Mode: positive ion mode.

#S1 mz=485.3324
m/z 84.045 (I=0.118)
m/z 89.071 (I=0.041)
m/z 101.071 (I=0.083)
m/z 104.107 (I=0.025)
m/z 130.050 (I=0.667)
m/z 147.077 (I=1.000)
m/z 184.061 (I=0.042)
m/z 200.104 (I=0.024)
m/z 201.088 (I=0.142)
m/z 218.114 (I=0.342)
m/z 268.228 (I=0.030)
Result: Composition C24H45N4O6+; not identified further. Confidence 0.97. Eluted at 5.7 min.
Annotated peaks: 84.045 C4H6NO+; 89.071 C3H9N2O+; 101.071 C4H9N2O+; 130.050 C5H8NO3+; 147.077 C5H11N2O3+; 184.061 C8H10NO4+; 201.088 C8H13N2O4+; 218.114 C8H16N3O4+

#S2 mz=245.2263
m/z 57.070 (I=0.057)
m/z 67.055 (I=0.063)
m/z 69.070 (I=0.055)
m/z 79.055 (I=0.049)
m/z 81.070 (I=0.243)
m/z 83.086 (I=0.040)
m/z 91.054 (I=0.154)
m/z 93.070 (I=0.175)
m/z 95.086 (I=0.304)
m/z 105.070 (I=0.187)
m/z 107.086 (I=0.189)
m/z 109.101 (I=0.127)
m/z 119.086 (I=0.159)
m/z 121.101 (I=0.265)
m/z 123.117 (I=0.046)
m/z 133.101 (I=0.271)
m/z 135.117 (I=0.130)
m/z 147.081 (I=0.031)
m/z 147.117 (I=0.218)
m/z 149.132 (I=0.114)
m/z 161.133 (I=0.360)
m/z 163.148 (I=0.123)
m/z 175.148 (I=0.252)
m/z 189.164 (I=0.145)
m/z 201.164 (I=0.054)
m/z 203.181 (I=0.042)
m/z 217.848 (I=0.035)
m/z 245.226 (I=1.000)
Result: Composition C18H29+; not identified further. Confidence 1.00. Eluted at 5.8 min.
Annotated peaks: 57.070 C4H9+; 67.055 C5H7+; 69.070 C5H9+; 79.055 C6H7+; 81.070 C6H9+; 83.086 C6H11+; 91.054 C7H7+; 93.070 C7H9+; 95.086 C7H11+; 105.070 C8H9+; 107.086 C8H11+; 109.101 C8H13+; 119.086 C9H11+; 121.101 C9H13+; 123.117 C9H15+; 133.101 C10H13+; 135.117 C10H15+; 147.117 C11H15+ (loss of C7H14); 149.132 C11H17+ (loss of C7H12); 161.133 C12H17+ (loss of C6H12); 163.148 C12H19+ (loss of C6H10); 175.148 C13H19+ (loss of C5H10); 189.164 C14H21+ (loss of C4H8); 201.164 C15H21+ (loss of C3H8); 245.226 precursor

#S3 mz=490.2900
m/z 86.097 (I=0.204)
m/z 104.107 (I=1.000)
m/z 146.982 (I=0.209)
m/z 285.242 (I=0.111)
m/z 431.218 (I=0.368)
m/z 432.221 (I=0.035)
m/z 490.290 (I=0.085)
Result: [M+Na]+ of LPC 14:0, C22H46NO7P; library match, given at the level the spectrum supports. Eluted at 5.6 min.
Annotated peaks: 86.097 C5H12N+; 104.107 C5H14NO+; 146.982 C2H5NaO4P+; 285.242 C17H33O3+; 431.218 C19H37NaO7P+ (loss of C3H9N); 490.290 precursor

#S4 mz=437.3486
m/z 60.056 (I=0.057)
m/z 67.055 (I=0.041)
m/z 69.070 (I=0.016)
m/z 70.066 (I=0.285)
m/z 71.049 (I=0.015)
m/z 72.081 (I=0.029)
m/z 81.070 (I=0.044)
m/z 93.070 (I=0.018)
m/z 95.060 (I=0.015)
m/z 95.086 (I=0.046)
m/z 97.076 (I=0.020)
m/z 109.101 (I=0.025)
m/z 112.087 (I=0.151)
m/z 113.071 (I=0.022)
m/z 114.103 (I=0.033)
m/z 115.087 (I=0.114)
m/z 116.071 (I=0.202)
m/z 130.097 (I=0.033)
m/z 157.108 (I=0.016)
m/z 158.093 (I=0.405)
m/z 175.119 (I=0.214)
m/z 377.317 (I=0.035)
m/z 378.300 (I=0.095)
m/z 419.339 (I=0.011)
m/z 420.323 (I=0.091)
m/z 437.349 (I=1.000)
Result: Ion C24H45N4O3+, likely [M+H]+ of C24H44N4O3; structure open. Confidence 0.99. Eluted at 5.8 min.
Annotated peaks: 67.055 C5H7+; 70.066 C4H8N+; 72.081 C4H10N+; 81.070 C6H9+; 93.070 C7H9+; 95.086 C7H11+; 97.076 C5H9N2+; 109.101 C8H13+; 112.087 C5H10N3+; 113.071 C5H9N2O+; 114.103 C5H12N3+; 115.087 C5H11N2O+; 116.071 C5H10NO2+; 130.097 C5H12N3O+; 157.108 C6H13N4O+; 158.093 C6H12N3O2+; 175.119 C6H15N4O2+; 377.317 C23H41N2O2+ (loss of CH4N2O); 378.300 C23H40NO3+ (loss of CH5N3); 420.323 C24H42N3O3+ (loss of NH3); 437.349 precursor

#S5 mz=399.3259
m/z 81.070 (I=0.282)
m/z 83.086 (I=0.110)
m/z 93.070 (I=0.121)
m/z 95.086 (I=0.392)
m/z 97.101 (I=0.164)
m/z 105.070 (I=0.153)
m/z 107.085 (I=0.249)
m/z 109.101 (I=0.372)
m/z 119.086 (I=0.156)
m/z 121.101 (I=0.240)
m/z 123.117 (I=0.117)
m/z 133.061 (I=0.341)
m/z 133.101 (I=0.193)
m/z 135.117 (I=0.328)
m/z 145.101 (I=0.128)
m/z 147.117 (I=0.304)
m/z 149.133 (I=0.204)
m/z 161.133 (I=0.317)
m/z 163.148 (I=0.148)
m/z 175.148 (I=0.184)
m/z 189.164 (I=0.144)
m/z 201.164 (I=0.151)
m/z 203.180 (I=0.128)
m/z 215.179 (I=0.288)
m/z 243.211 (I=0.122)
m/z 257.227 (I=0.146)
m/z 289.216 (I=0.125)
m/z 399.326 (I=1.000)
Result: Composition C27H43O2+; not identified further. Confidence 0.97. Eluted at 5.8 min.
Possible structures (probability): 3beta,7beta-Dihydroxy-5beta-cholestan-26-oic acid, CC(CCCC(C)C1CCC2C3C(O)CC4CC(O)CCC4(C)C3CCC12C)C(=O)O as [M+H-2H2O]+ (15%); 3-hydroxy-5-cholestenoic acid, CC(CCCC(C)C1CCC2C3CC=C4CC(O)CCC4(C)C3CCC12C)C(=O)O as [M+H-H2O]+ (4%); none of these (81%)
Annotated peaks: 81.070 C6H9+; 83.086 C6H11+; 93.070 C7H9+; 95.086 C7H11+; 97.101 C7H13+; 105.070 C8H9+; 107.085 C8H11+; 109.101 C8H13+; 119.086 C9H11+; 121.101 C9H13+; 123.117 C9H15+; 133.101 C10H13+; 135.117 C10H15+; 145.101 C11H13+; 147.117 C11H15+; 149.133 C11H17+; 161.133 C12H17+; 163.148 C12H19+; 175.148 C13H19+; 189.164 C14H21+; 201.164 C15H21+; 203.180 C15H23+; 215.179 C16H23+; 243.211 C18H27+; 257.227 C19H29+; 289.216 C19H29O2+; 399.326 precursor

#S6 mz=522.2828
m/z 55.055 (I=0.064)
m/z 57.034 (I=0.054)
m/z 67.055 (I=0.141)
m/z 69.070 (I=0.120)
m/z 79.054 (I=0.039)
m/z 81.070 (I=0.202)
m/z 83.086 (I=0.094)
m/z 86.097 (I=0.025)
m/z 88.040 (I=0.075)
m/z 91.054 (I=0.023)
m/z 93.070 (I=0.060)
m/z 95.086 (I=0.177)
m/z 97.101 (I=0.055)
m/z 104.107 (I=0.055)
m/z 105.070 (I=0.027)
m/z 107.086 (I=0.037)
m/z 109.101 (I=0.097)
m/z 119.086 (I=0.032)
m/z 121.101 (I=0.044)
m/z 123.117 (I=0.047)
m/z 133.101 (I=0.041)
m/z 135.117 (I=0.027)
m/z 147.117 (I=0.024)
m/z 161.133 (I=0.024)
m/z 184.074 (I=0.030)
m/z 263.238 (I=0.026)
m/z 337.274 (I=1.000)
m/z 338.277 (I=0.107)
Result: Composition C24H45NO9P+; not identified further. Likely class: Glycerophospholipids. Confidence 0.99. Eluted at 5.8 min.
Annotated peaks: 55.055 C4H7+; 57.034 C3H5O+; 67.055 C5H7+; 69.070 C5H9+; 81.070 C6H9+; 83.086 C6H11+; 88.040 C3H6NO2+; 93.070 C7H9+; 95.086 C7H11+; 97.101 C7H13+; 104.107 C5H14NO+; 109.101 C8H13+; 121.101 C9H13+; 123.117 C9H15+; 133.101 C10H13+; 337.274 C21H37O3+

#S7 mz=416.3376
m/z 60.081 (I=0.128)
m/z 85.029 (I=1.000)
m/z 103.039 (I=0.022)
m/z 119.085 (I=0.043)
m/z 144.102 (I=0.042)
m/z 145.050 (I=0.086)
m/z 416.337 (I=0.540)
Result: Fragments are those of a acylcarnitine. Mass fits CAR 16:0;O, C23H45NO5, as [M+H]+. Eluted at 5.8 min.
Annotated peaks: 60.081 C3H10N+; 85.029 C4H5O2+; 119.085 C9H11+; 144.102 C7H14NO2+; 145.050 C6H9O4+; 416.337 precursor

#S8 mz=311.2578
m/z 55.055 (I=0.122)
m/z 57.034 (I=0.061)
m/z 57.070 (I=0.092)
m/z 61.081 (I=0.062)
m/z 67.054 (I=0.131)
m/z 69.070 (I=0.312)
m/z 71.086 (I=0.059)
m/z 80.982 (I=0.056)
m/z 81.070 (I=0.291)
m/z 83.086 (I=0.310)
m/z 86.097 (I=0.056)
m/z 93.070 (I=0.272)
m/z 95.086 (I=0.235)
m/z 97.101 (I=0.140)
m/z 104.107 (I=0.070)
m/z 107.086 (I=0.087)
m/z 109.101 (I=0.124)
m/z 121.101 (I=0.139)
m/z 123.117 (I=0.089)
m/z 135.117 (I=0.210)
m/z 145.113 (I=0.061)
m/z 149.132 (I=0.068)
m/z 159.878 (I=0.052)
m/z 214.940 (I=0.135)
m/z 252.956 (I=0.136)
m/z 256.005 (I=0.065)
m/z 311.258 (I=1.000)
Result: Formula only (level 4): ion C19H35O3+; adduct uncertain. Eluted at 5.7 min.
Annotated peaks: 55.055 C4H7+; 57.034 C3H5O+; 57.070 C4H9+; 67.054 C5H7+; 69.070 C5H9+; 71.086 C5H11+; 81.070 C6H9+; 83.086 C6H11+; 93.070 C7H9+; 95.086 C7H11+; 97.101 C7H13+; 107.086 C8H11+; 109.101 C8H13+; 121.101 C9H13+; 123.117 C9H15+; 135.117 C10H15+; 149.132 C11H17+; 311.258 precursor

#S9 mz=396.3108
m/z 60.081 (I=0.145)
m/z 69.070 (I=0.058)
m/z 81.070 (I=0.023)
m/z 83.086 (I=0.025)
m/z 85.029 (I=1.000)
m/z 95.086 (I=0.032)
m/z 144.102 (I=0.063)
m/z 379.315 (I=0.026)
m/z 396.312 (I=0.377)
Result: Composition C23H42NO4+; not identified further. Confidence 1.00. Eluted at 5.8 min.
Annotated peaks: 60.081 C3H10N+; 69.070 C5H9+; 85.029 C4H5O2+; 144.102 C7H14NO2+; 396.312 precursor

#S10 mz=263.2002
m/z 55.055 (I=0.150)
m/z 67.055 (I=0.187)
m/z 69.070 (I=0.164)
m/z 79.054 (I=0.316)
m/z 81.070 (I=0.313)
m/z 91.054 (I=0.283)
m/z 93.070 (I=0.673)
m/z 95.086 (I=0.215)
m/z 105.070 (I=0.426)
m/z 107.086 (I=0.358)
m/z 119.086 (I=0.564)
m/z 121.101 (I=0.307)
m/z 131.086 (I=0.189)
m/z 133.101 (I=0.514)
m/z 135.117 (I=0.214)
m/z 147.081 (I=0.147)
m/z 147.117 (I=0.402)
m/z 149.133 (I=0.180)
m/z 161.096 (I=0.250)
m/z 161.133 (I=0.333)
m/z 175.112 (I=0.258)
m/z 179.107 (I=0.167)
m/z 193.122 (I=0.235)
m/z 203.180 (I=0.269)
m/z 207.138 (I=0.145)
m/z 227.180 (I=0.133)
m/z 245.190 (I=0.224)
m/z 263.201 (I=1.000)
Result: Composition C17H27O2+; not identified further. Confidence 1.00. Eluted at 5.8 min.
Annotated peaks: 55.055 C4H7+; 67.055 C5H7+; 69.070 C5H9+; 79.054 C6H7+; 81.070 C6H9+; 91.054 C7H7+; 93.070 C7H9+; 95.086 C7H11+; 105.070 C8H9+; 107.086 C8H11+; 119.086 C9H11+; 121.101 C9H13+; 131.086 C10H11+; 133.101 C10H13+; 135.117 C10H15+; 147.081 C10H11O+; 147.117 C11H15+; 149.133 C11H17+; 161.096 C11H13O+; 161.133 C12H17+; 175.112 C12H15O+ (loss of C5H12O); 179.107 C11H15O2+ (loss of C6H12); 193.122 C12H17O2+ (loss of C5H10); 203.180 C15H23+ (loss of C2H4O2); 207.138 C13H19O2+ (loss of C4H8); 227.180 C17H23+ (loss of 2 H2O); 245.190 C17H25O+ (loss of H2O); 263.201 precursor

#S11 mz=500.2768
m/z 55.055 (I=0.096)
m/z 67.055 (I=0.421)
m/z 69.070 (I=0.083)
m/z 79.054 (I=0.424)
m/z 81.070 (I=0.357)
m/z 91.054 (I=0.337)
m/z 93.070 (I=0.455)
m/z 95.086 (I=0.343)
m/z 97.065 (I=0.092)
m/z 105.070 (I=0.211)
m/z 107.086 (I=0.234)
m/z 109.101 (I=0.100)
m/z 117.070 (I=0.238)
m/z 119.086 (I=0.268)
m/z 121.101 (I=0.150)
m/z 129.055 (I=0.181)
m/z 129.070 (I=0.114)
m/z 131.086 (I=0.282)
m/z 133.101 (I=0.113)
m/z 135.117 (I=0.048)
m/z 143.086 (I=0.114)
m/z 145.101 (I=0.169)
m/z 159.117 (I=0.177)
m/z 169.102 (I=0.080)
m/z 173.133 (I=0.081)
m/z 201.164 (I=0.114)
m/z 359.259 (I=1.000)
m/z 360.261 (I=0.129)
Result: Level 3: LPE 20:5 | C25H42NO7P | [M+H]+. Eluted at 5.6 min.
Annotated peaks: 55.055 C4H7+; 67.055 C5H7+; 69.070 C5H9+; 79.054 C6H7+; 81.070 C6H9+; 91.054 C7H7+; 93.070 C7H9+; 95.086 C7H11+; 97.065 C6H9O+; 105.070 C8H9+; 107.086 C8H11+; 109.101 C8H13+; 117.070 C9H9+; 119.086 C9H11+; 121.101 C9H13+; 129.055 C6H9O3+; 129.070 C10H9+; 131.086 C10H11+; 133.101 C10H13+; 135.117 C10H15+; 143.086 C11H11+; 145.101 C11H13+; 159.117 C12H15+; 169.102 C13H13+; 173.133 C13H17+; 201.164 C15H21+; 359.259 C23H35O3+

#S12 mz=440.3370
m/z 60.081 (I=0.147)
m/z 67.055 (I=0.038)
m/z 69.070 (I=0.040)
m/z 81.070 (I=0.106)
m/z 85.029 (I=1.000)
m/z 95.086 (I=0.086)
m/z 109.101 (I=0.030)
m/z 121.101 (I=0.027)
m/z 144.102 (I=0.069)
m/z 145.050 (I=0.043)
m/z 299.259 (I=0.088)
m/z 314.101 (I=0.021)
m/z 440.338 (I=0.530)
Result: CAR 18:2;O, C25H45NO5, [M+H]+; acylcarnitine by its class-specific fragments. Eluted at 5.7 min.
Annotated peaks: 60.081 C3H10N+; 69.070 C5H9+; 81.070 C6H9+; 85.029 C4H5O2+; 95.086 C7H11+; 144.102 C7H14NO2+; 145.050 C6H9O4+; 299.259 C18H35O3+; 440.338 precursor

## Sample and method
Organism or sample type: Mus musculus
Instrument: Q Exactive
Extract: methanol-water (1:1)
Material: jejunum
Method: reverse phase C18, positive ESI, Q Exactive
Title: ABX 3D Mouse Plates 1-16
Tags: 3DMouse
